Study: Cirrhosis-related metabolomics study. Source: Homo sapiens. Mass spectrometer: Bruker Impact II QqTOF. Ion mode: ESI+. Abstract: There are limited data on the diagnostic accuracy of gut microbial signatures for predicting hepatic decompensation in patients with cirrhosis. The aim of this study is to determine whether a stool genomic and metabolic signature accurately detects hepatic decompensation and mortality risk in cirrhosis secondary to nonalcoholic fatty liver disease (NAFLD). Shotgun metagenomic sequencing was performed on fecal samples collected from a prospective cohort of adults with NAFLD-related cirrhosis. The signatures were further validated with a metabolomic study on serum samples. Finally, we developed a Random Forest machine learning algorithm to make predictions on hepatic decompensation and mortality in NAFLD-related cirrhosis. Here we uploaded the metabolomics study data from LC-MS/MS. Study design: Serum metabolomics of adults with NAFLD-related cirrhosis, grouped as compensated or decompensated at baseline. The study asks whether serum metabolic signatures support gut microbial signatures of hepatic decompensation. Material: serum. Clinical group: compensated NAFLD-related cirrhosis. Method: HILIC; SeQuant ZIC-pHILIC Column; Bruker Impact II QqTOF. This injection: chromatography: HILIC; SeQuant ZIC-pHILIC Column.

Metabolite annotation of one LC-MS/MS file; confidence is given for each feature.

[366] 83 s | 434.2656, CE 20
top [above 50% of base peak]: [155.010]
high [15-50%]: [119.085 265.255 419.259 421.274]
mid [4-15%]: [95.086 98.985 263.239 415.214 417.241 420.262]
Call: The ion is C21H41NO6P+. This ion alone may not settle the call.
Peaks:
- 95.086: C7H11+
- 98.985: H4O4P+
- 119.085: C9H11+
- 155.010: C3H8O5P+
- 263.239: C18H31O+
- 265.255: C18H33O+
- 417.241: C21H38O6P+

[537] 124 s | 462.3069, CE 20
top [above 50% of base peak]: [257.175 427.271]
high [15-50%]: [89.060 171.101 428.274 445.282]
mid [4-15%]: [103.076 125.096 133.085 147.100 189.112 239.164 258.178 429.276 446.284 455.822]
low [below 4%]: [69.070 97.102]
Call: C23H44NO8+; most likely C23H40O8 as [M+NH4]+. No structure assigned.
Ranked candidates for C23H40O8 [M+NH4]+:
- CC(C)(COC(=O)CCCCCCCC(=O)O)COC(=O)CCCCCCCC(=O)O (in silico) 0.07
- O=C(O)CCCCCCCC(=O)OCCCCCOC(=O)CCCCCCCC(=O)O (in silico) 0.07
- something else 0.86
Peaks:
- 89.060: C4H9O2+
- 103.076: C5H11O2+
- 125.096: C8H13O+
- 133.085: C6H13O3+
- 147.100: C7H15O3+
- 171.101: C9H15O3+
- 189.112: C9H17O4+
- 239.164: C14H23O3+
- 257.175: C14H25O4+
- 427.271: C23H39O7+
- 445.282: C23H41O8+

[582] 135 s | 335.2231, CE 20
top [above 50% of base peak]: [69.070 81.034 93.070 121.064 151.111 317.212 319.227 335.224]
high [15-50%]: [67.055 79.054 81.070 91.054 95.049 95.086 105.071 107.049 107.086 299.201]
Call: The ion is C20H31O4+.
Peaks:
- 67.055: C5H7+
- 69.070: C5H9+
- 79.054: C6H7+
- 81.034: C5H5O+
- 81.070: C6H9+
- 91.054: C7H7+
- 93.070: C7H9+
- 95.049: C6H7O+
- 95.086: C7H11+
- 105.071: C8H9+
- 107.049: C7H7O+
- 107.086: C8H11+
- 121.064: C8H9O+
- 151.111: C10H15O+
- 299.201: C20H27O2+
- 317.212: C20H29O3+
- 335.224: C20H31O4+ (precursor)

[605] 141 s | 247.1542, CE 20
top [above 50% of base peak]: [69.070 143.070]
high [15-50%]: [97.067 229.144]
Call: C12H23O5+; most likely C12H22O5 as [M+H]+. No structure assigned.
Ranked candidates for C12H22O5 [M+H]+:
- 7-(5-hydroxypentoxy)-7-oxoheptanoic acid, O=C(O)CCCCCC(=O)OCCCCCO 0.20
- CC(C)(CO)COC(=O)CCCCCC(=O)O (in silico) 0.14
- something else 0.66
Peaks:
- 69.070: C5H9+
- 143.070: C7H11O3+
- 229.144: C12H21O4+

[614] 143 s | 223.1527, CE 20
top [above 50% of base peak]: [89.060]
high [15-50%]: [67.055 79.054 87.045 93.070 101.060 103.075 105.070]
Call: C10H23O5+; most likely C10H22O5 as [M+H]+. No structure assigned.
Ranked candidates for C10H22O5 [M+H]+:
- Tetraglyme, COCCOCCOCCOCCOC 0.30
- 1,2,3,4,5-pentamethoxypentane, COCC(OC)C(OC)C(COC)OC 0.04
- something else 0.66
Peaks:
- 67.055: C5H7+
- 79.054: C6H7+
- 87.045: C4H7O2+
- 89.060: C4H9O2+
- 93.070: C7H9+
- 101.060: C5H9O2+
- 103.075: C5H11O2+
- 105.070: C8H9+

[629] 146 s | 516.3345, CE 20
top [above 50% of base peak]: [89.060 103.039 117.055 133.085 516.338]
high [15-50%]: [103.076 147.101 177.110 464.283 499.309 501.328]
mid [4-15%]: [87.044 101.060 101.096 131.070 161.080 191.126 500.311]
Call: The ion is C23H50NO11+.
Peaks:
- 87.044: C4H7O2+
- 89.060: C4H9O2+
- 101.060: C5H9O2+
- 101.096: C6H13O+
- 103.039: C4H7O3+
- 103.076: C5H11O2+
- 117.055: C5H9O3+
- 131.070: C6H11O3+
- 133.085: C6H13O3+
- 147.101: C7H15O3+
- 161.080: C7H13O4+
- 177.110: C8H17O4+
- 191.126: C9H19O4+
- 464.283: C22H42NO9+
- 499.309: C23H47O11+
- 516.338: C23H50NO11+ (precursor)

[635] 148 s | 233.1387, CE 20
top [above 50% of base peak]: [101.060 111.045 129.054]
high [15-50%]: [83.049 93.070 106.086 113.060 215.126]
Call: C11H21O5+; most likely C11H20O5 as [M+H]+. No structure assigned.
Ranked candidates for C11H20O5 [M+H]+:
- neopentyl glycol adipate, CC(C)(CO)COC(=O)CCCCC(=O)O 0.28
- 6-(5-hydroxypentoxy)-6-oxohexanoic acid, O=C(O)CCCCC(=O)OCCCCCO 0.03
- something else 0.69
Peaks:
- 83.049: C5H7O+
- 93.070: C7H9+
- 101.060: C5H9O2+
- 111.045: C6H7O2+
- 113.060: C6H9O2+
- 129.054: C6H9O3+
- 215.126: C11H19O4+

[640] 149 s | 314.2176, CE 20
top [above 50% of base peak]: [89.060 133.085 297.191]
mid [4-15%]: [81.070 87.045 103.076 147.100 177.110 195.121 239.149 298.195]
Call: C13H32NO7+; most likely C13H28O7 as [M+NH4]+. No structure assigned.
Ranked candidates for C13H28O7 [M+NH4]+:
- OCCCOCCOCCOCCOCCOCCO 0.30
- hexaethylene glycol monomethyl ether, COCCOCCOCCOCCOCCOCCO 0.30
- CC(O)COCCOCCOCCOCCOCCO 0.06
- something else 0.34
Peaks:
- 81.070: C6H9+
- 87.045: C4H7O2+
- 89.060: C4H9O2+
- 103.076: C5H11O2+
- 133.085: C6H13O3+
- 147.100: C7H15O3+
- 195.121: C8H19O5+
- 239.149: C10H23O6+
- 297.191: C13H29O7+

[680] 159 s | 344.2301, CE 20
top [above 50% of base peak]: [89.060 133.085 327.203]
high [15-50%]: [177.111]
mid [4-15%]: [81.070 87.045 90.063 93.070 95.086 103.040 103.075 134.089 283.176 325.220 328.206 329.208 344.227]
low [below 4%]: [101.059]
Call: Best structure, with high confidence: heptaethylene glycol, OCCOCCOCCOCCOCCOCCOCCO (C14H30O8, [M+NH4]+). Class: Organooxygen compounds.
Ranked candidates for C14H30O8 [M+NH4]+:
- heptaethylene glycol, OCCOCCOCCOCCOCCOCCOCCO 0.94
- something else 0.06
Peaks:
- 81.070: C6H9+
- 87.045: C4H7O2+
- 89.060: C4H9O2+ (piece *CCOCCO)
- 93.070: C7H9+
- 95.086: C7H11+
- 103.040: C4H7O3+
- 103.075: C5H11O2+
- 133.085: C6H13O3+ (piece *CCOCCOCCO)
- 177.111: C8H17O4+ (piece *CCOCCOCCOCCO)
- 283.176: C12H27O7+ (piece *OCCOCCOCCOCCOCCOCCO)
- 327.203: C14H31O8+
- 344.227: C14H34NO8+ (precursor)

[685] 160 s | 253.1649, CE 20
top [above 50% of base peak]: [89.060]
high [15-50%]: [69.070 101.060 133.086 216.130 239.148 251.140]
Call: C11H25O6+; most likely C11H24O6 as [M+H]+. No structure assigned.
Peaks:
- 69.070: C5H9+
- 89.060: C4H9O2+
- 101.060: C5H9O2+
- 133.086: C6H13O3+
- 239.148: C10H23O6+

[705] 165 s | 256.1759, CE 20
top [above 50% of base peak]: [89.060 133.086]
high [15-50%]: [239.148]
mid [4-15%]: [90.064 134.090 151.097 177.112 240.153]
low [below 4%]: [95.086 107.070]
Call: Best structure, with high confidence: pentaethylene glycol, OCCOCCOCCOCCOCCO (C10H22O6, [M+NH4]+).
Ranked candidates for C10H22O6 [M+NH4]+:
- pentaethylene glycol, OCCOCCOCCOCCOCCO 0.91
- something else 0.09
Peaks:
- 89.060: C4H9O2+ (piece *CCOCCO)
- 133.086: C6H13O3+ (piece *CCOCCOCCO)
- 151.097: C6H15O4+ (piece *OCCOCCOCCO)
- 177.112: C8H17O4+ (piece *CCOCCOCCOCCO)
- 239.148: C10H23O6+

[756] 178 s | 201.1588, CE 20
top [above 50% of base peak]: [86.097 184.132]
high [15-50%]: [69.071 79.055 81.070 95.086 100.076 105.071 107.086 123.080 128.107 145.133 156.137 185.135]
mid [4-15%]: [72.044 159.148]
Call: C10H21N2O2+; most likely C10H20N2O2 as [M+H]+. No structure assigned.
Ranked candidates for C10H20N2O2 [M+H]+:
- CCC(=O)NCCCCCNC(C)=O (in silico) 0.14
- something else 0.86
Peaks:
- 69.071: C5H9+
- 72.044: C3H6NO+
- 79.055: C6H7+
- 81.070: C6H9+
- 86.097: C5H12N+
- 95.086: C7H11+
- 100.076: C5H10NO+
- 105.071: C8H9+
- 107.086: C8H11+
- 123.080: C8H11O+
- 128.107: C7H14NO+
- 145.133: C7H17N2O+
- 156.137: C9H18NO+
- 159.148: C8H19N2O+
- 184.132: C10H18NO2+

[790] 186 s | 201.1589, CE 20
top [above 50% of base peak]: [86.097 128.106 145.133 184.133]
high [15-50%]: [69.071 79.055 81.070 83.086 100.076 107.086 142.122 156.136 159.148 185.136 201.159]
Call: C10H21N2O2+; most likely C10H20N2O2 as [M+H]+. No structure assigned.
Ranked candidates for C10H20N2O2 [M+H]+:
- CCC(=O)NCCCCCNC(C)=O (in silico) 0.14
- something else 0.86
Peaks:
- 69.071: C5H9+
- 79.055: C6H7+
- 81.070: C6H9+
- 83.086: C6H11+
- 86.097: C5H12N+
- 100.076: C5H10NO+
- 107.086: C8H11+
- 128.106: C7H14NO+
- 142.122: C8H16NO+
- 145.133: C7H17N2O+
- 159.148: C8H19N2O+
- 184.133: C10H18NO2+
- 201.159: C10H21N2O2+ (precursor)

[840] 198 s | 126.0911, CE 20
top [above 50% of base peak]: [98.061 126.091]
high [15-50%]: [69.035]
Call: The ion is C7H12NO+. May be an in-source fragment.
Peaks:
- 69.035: C4H5O+
- 98.061: C5H8NO+
- 126.091: C7H12NO+ (precursor)

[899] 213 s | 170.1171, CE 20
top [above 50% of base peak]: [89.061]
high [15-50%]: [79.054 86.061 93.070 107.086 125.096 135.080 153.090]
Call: The ion is C9H16NO2+.
Peaks:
- 79.054: C6H7+
- 86.061: C4H8NO+
- 93.070: C7H9+
- 107.086: C8H11+
- 125.096: C8H13O+
- 135.080: C9H11O+
- 153.090: C9H13O2+

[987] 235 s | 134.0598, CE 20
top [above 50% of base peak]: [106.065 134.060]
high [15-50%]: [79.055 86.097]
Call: The ion is C8H8NO+.
Ranked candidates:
- 2-Amino-3-methylbenzoic acid, Cc1cccc(C(=O)O)c1N as [M+H-H2O]+ 0.10
- 2,3-dihydroindol-7-one, O=C1C=CC=C2CCN=C12 as [M+H]+ 0.05
- 2-Oxindole, O=C1Cc2ccccc2N1 as [M+H]+ 0.05
- 2-hydroxycyclohepta-1,3,6-triene-1-carbonitrile, N#CC1=C(O)C=CCC=C1 as [M+H]+ 0.05
- 1,5-dihydrocyclopenta[b]pyridin-4-one, O=c1cc[nH]c2c1CC=C2 as [M+H]+ 0.05
- something else 0.70
Peaks:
- 79.055: C6H7+
- 106.065: C7H8N+
- 134.060: C8H8NO+ (precursor)

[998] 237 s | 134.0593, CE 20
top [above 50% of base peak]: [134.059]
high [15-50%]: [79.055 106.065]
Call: The ion is C8H8NO+.
Ranked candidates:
- 2-Amino-3-methylbenzoic acid, Cc1cccc(C(=O)O)c1N as [M+H-H2O]+ 0.27
- 2-Oxindole, O=C1Cc2ccccc2N1 as [M+H]+ 0.05
- Mandelonitrile, N#CC(O)c1ccccc1 as [M+H]+ 0.04
- 2-Amino-4-methylbenzoic acid, Cc1ccc(C(=O)O)c(N)c1 as [M+H-H2O]+ 0.03
- something else 0.61
Peaks:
- 79.055: C6H7+
- 106.065: C7H8N+
- 134.059: C8H8NO+ (precursor)

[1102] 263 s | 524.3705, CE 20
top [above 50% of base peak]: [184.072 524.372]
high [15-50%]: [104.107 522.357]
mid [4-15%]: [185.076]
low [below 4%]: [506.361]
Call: The ion is C26H55NO7P+. Class: Glycerophospholipids.
Peaks:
- 104.107: C5H14NO+
- 184.072: C5H15NO4P+
- 524.372: C26H55NO7P+ (precursor)

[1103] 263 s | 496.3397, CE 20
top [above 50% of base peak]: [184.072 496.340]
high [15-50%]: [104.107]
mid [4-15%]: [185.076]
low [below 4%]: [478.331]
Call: The ion is C24H51NO7P+. Class: Glycerophospholipids.
Peaks:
- 104.107: C5H14NO+
- 184.072: C5H15NO4P+
- 496.340: C24H51NO7P+ (precursor)

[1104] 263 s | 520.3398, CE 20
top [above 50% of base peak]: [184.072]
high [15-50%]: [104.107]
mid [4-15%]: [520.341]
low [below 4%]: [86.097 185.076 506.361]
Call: C26H51NO7P+; most likely C26H50NO7P as [M+H]+. No structure assigned. Class: Glycerophospholipids.
Peaks:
- 104.107: C5H14NO+
- 184.072: C5H15NO4P+
- 520.341: C26H51NO7P+ (precursor)

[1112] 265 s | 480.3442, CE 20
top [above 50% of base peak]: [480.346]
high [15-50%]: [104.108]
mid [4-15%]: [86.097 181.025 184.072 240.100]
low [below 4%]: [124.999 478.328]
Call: C24H51NO6P+; most likely C24H50NO6P as [M+H]+. No structure assigned. Class: Glycerophospholipids.
Peaks:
- 86.097: C5H12N+
- 104.108: C5H14NO+
- 124.999: C2H6O4P+
- 181.025: C5H10O5P+
- 184.072: C5H15NO4P+
- 480.346: C24H51NO6P+ (precursor)

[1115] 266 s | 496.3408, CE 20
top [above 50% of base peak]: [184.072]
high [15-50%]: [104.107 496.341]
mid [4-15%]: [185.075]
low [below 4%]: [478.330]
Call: The ion is C24H51NO7P+. Class: Glycerophospholipids.
Peaks:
- 104.107: C5H14NO+
- 184.072: C5H15NO4P+
- 496.341: C24H51NO7P+ (precursor)

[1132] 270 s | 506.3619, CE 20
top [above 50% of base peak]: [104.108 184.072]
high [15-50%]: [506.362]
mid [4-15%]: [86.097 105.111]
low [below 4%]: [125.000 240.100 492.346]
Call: Lipid LPC O-18:2 (C26H52NO6P, [M+H]+); chains and positions are not fixed.
Peaks:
- 86.097: C5H12N+
- 104.108: C5H14NO+
- 184.072: C5H15NO4P+
- 506.362: C26H53NO6P+ (precursor)

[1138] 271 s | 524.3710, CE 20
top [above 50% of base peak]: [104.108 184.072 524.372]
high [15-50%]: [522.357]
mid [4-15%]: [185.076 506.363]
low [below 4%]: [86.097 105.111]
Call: The ion is C26H55NO7P+. Class: Glycerophospholipids.
Peaks:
- 104.108: C5H14NO+
- 184.072: C5H15NO4P+
- 506.363: C26H53NO6P+
- 524.372: C26H55NO7P+ (precursor)

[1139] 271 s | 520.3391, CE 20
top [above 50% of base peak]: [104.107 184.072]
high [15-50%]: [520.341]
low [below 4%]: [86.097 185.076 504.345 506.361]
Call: C26H51NO7P+; most likely C26H50NO7P as [M+H]+. No structure assigned. Class: Glycerophospholipids.
Peaks:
- 104.107: C5H14NO+
- 184.072: C5H15NO4P+
- 520.341: C26H51NO7P+ (precursor)

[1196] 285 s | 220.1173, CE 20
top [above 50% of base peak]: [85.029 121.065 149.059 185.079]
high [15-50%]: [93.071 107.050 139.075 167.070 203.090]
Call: C9H18NO5+; most likely C9H14O5 as [M+NH4]+. No structure assigned.
Peaks:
- 85.029: C4H5O2+
- 93.071: C7H9+
- 107.050: C7H7O+
- 121.065: C8H9O+
- 139.075: C8H11O2+
- 149.059: C9H9O2+
- 167.070: C9H11O3+
- 185.079: C9H13O4+
- 203.090: C9H15O5+

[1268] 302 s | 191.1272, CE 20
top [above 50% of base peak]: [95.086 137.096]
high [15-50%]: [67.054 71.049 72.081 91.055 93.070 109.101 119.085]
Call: C9H19O4+; most likely C9H18O4 as [M+H]+. No structure assigned.
Ranked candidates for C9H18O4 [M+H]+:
- 3,8-dihydroxynonanoic acid, CC(O)CCCCC(O)CC(=O)O 0.08
- 3,9-dihydroxynonanoic acid, O=C(O)CC(O)CCCCCCO 0.03
- something else 0.89
Peaks:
- 67.054: C5H7+
- 71.049: C4H7O+
- 91.055: C7H7+
- 93.070: C7H9+
- 95.086: C7H11+
- 109.101: C8H13+
- 119.085: C9H11+
- 137.096: C9H13O+

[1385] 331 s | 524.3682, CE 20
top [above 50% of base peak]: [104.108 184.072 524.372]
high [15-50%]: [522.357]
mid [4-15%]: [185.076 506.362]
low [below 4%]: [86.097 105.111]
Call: The ion is C26H55NO7P+. Class: Glycerophospholipids.
Peaks:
- 104.108: C5H14NO+
- 184.072: C5H15NO4P+
- 506.362: C26H53NO6P+
- 524.372: C26H55NO7P+ (precursor)

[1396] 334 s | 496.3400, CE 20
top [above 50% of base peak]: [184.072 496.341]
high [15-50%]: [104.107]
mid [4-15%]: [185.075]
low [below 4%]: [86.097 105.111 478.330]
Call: The ion is C24H51NO7P+. Class: Glycerophospholipids.
Peaks:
- 104.107: C5H14NO+
- 184.072: C5H15NO4P+
- 496.341: C24H51NO7P+ (precursor)
